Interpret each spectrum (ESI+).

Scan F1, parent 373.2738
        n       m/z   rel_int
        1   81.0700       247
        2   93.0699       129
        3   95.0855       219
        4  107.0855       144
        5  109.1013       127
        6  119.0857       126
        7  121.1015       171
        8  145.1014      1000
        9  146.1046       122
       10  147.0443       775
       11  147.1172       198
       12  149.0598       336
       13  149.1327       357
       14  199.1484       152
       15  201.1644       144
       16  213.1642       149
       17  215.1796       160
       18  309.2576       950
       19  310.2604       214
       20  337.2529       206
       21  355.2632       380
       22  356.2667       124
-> The ion is C24H37O3+. Estimated probability 1.00. Retention 281 s.
Peaks: 355.2632 C24H35O2+ (loss of H2O); 337.2529 C24H33O+ (loss of 2 H2O); 309.2576 C23H33+ (loss of CH2O2 + H2O); 215.1796 C16H23+; 213.1642 C16H21+; 201.1644 C15H21+; 199.1484 C15H19+; 149.1327 C11H17+; 149.0598 C9H9O2+; 147.1172 C11H15+; 147.0443 C9H7O2+; 145.1014 C11H13+; 121.1015 C9H13+; 119.0857 C9H11+; 109.1013 C8H13+; 107.0855 C8H11+; 95.0855 C7H11+; 93.0699 C7H9+; 81.0700 C6H9+

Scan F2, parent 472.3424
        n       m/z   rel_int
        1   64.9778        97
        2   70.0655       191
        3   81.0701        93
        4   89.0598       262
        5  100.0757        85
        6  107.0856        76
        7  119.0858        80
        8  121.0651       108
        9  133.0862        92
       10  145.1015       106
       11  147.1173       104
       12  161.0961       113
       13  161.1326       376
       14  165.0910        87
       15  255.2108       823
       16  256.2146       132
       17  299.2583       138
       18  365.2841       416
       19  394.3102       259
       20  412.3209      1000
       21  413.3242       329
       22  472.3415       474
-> The ion is C29H46NO4+. Estimated probability 1.00. Retention 309 s.
Peaks: 472.3415 C29H46NO4+ (precursor); 412.3209 C27H42NO2+ (loss of C2H4O2); 394.3102 C27H40NO+ (loss of C2H6O3); 365.2841 C26H37O+; 299.2583 C18H35O3+; 255.2108 C19H27+; 165.0910 C10H13O2+; 161.1326 C12H17+; 161.0961 C11H13O+; 147.1173 C11H15+; 145.1015 C11H13+; 121.0651 C8H9O+; 119.0858 C9H11+; 107.0856 C8H11+; 100.0757 C5H10NO+; 81.0701 C6H9+; 70.0655 C4H8N+

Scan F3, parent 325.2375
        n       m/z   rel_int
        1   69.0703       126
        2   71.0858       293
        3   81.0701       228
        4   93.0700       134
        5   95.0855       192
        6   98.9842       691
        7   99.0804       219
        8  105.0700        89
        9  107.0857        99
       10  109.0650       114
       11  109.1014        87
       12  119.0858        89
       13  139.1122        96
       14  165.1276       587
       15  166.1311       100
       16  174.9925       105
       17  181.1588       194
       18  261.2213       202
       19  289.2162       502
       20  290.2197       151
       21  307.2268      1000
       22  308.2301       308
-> Ion C19H33O4+, likely [M+H]+ of C19H32O4; structure open. Estimated probability 0.92. Retention 316 s.
Peaks: 307.2268 C19H31O3+ (loss of H2O); 289.2162 C19H29O2+ (loss of 2 H2O); 261.2213 C18H29O+ (loss of CH2O2 + H2O); 181.1588 C12H21O+; 165.1276 C11H17O+; 139.1122 C9H15O+; 119.0858 C9H11+; 109.1014 C8H13+; 109.0650 C7H9O+; 107.0857 C8H11+; 105.0700 C8H9+; 99.0804 C6H11O+; 95.0855 C7H11+; 93.0700 C7H9+; 81.0701 C6H9+; 71.0858 C5H11+; 69.0703 C5H9+

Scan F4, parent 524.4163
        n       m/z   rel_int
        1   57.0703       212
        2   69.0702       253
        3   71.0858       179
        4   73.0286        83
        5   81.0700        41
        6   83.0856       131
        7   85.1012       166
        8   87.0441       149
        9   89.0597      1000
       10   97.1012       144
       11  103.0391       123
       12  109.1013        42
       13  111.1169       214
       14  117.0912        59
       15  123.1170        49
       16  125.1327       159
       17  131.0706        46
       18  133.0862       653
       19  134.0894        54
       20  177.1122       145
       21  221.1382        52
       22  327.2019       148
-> Ion C27H58NO8+, likely [M+NH4]+ of C27H54O8; structure open. Estimated probability 0.91. Retention 346 s.
Peaks: 327.2019 C14H31O8+; 131.0706 C6H11O3+; 125.1327 C9H17+; 123.1170 C9H15+; 117.0912 C6H13O2+; 111.1169 C8H15+; 109.1013 C8H13+; 103.0391 C4H7O3+; 97.1012 C7H13+; 87.0441 C4H7O2+; 85.1012 C6H13+; 83.0856 C6H11+; 81.0700 C6H9+; 73.0286 C3H5O2+; 71.0858 C5H11+; 69.0702 C5H9+; 57.0703 C4H9+

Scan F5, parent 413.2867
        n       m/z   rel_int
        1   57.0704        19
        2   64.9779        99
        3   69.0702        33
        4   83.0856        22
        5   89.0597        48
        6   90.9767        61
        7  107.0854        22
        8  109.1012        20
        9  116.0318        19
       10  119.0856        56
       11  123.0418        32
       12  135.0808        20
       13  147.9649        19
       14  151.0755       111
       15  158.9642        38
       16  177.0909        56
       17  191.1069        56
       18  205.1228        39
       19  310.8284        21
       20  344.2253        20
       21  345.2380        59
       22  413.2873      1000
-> Ion C21H42NaO6+, likely [M+Na]+ of C21H42O6; structure open. This ion alone may not settle the call. Estimated probability 0.91. Retention 373 s.
Peaks: 413.2873 C21H42NaO6+ (precursor); 205.1228 C13H17O2+; 191.1069 C12H15O2+; 177.0909 C11H13O2+; 151.0755 C9H11O2+; 135.0808 C9H11O+; 123.0418 C5H8NaO2+; 119.0856 C9H11+; 109.1012 C8H13+; 107.0854 C8H11+; 83.0856 C6H11+; 69.0702 C5H9+; 57.0704 C4H9+

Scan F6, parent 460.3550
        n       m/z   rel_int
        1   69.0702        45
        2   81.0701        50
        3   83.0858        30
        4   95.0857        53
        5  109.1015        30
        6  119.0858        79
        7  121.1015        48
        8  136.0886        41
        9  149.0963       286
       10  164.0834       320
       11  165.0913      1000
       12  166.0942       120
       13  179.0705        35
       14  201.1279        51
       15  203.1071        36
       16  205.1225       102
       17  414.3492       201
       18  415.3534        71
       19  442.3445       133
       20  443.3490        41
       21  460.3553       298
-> C25H51NO4P+ fits the precursor and fragments; [M+H]+ of C25H50NO4P. Structure not assigned. Retention 426 s.
Peaks: 460.3553 C25H51NO4P+ (precursor); 442.3445 C25H49NO3P+ (loss of H2O); 201.1279 C14H17O+; 149.0963 C10H13O+; 121.1015 C9H13+; 119.0858 C9H11+; 95.0857 C7H11+; 81.0701 C6H9+; 69.0702 C5H9+

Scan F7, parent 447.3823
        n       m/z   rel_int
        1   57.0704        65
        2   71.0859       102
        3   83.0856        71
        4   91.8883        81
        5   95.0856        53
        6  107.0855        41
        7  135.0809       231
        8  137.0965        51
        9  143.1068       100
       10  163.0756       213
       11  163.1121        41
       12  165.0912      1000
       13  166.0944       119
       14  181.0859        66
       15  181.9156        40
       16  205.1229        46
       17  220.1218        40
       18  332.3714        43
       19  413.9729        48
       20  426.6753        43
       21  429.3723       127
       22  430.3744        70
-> The ion is C29H51O3+. Estimated probability 1.00. Retention 452 s.
Peaks: 429.3723 C29H49O2+ (loss of H2O); 205.1229 C13H17O2+; 181.0859 C10H13O3+; 165.0912 C10H13O2+; 163.1121 C11H15O+; 163.0756 C10H11O2+; 143.1068 C8H15O2+; 137.0965 C9H13O+; 135.0809 C9H11O+; 107.0855 C8H11+; 95.0856 C7H11+; 83.0856 C6H11+; 71.0859 C5H11+; 57.0704 C4H9+

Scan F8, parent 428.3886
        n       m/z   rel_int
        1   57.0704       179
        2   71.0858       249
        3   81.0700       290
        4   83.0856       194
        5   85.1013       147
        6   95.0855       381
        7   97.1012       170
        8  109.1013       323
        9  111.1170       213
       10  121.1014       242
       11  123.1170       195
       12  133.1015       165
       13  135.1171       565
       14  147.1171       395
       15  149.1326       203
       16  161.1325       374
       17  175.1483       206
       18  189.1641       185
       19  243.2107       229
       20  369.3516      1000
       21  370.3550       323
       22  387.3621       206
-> Tentative composition C29H50NO+. Estimated probability 0.60. Retention 457 s.
Peaks: 387.3621 C27H47O+ (loss of C2H3N); 369.3516 C27H45+ (loss of C2H5NO); 243.2107 C18H27+; 189.1641 C14H21+; 175.1483 C13H19+; 161.1325 C12H17+; 149.1326 C11H17+; 147.1171 C11H15+; 135.1171 C10H15+; 133.1015 C10H13+; 123.1170 C9H15+; 121.1014 C9H13+; 111.1170 C8H15+; 109.1013 C8H13+; 97.1012 C7H13+; 95.0855 C7H11+; 85.1013 C6H13+; 83.0856 C6H11+; 81.0700 C6H9+; 71.0858 C5H11+; 57.0704 C4H9+

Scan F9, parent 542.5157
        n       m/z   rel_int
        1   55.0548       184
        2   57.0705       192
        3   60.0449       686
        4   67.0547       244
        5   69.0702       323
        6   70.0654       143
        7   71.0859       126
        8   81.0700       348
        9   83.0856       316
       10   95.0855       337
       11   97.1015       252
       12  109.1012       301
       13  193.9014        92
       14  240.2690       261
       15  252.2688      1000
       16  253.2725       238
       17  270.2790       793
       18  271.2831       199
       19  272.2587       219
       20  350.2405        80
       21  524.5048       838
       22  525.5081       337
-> Ion C33H68NO4+, likely [M+H]+ of C33H67NO4; structure open. Estimated probability 0.96. Retention 460 s.
Peaks: 524.5048 C33H66NO3+ (loss of H2O); 272.2587 C16H34NO2+; 270.2790 C17H36NO+; 252.2688 C17H34N+; 240.2690 C16H34N+; 109.1012 C8H13+; 97.1015 C7H13+; 95.0855 C7H11+; 83.0856 C6H11+; 81.0700 C6H9+; 71.0859 C5H11+; 70.0654 C4H8N+; 69.0702 C5H9+; 67.0547 C5H7+; 60.0449 C2H6NO+; 57.0705 C4H9+; 55.0548 C4H7+

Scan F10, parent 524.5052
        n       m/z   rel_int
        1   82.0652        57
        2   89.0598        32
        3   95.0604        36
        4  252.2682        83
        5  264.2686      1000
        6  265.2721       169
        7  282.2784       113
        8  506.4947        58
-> ceramide; Cer 18:1;O2/15:0; C33H65NO3; [M+H]+. Double-bond positions are not determined. Possibly an in-source product of F9. Retention 463 s.
Peaks: 506.4947 C33H64NO2+ (loss of H2O); 264.2686 C18H34N+; 252.2682 C17H34N+; 82.0652 C5H8N+

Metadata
Source: Homo sapiens
Mass spectrometer: Q Exactive
Study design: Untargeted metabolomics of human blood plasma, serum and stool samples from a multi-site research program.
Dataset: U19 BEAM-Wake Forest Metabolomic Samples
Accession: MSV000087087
